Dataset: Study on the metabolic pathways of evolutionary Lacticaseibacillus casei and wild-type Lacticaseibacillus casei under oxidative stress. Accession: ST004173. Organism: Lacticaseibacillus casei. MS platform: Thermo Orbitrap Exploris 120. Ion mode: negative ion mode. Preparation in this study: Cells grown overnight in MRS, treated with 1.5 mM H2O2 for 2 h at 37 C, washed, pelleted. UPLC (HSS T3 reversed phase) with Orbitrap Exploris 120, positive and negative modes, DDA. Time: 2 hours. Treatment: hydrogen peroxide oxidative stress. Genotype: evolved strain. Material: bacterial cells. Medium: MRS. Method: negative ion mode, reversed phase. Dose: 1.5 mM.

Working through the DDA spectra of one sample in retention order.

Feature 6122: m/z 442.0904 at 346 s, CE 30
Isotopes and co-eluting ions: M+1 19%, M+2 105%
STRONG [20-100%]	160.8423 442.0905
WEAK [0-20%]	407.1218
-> No annotation.

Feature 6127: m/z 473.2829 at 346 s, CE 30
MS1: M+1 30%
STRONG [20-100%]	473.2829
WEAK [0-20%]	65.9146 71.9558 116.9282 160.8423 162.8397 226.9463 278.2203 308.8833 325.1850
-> Not annotated.

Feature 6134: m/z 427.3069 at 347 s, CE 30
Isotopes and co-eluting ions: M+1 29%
STRONG [20-100%]	277.2174 [C18H29O2- (C6H14O4 lost)] 427.3065 [precursor]
WEAK [0-20%]	59.0138 [C2H3O2-] 61.0294 [C2H5O2-] 100.9337 278.2213
-> Likely formula C24H44O6 ([M-H]-, ion C24H43O6-). Class: Fatty Acyls.
Ranked candidates for C24H44O6 [M-H]-: CCCCCC(C=CC=CCCCCCCCC(=O)O)OCCOCCOCCO (in silico) 0.08; CCCCCC(O)C=CC=CCCCCCCCC(=O)OCCOCCOCCO (in silico) 0.05; not listed 0.87
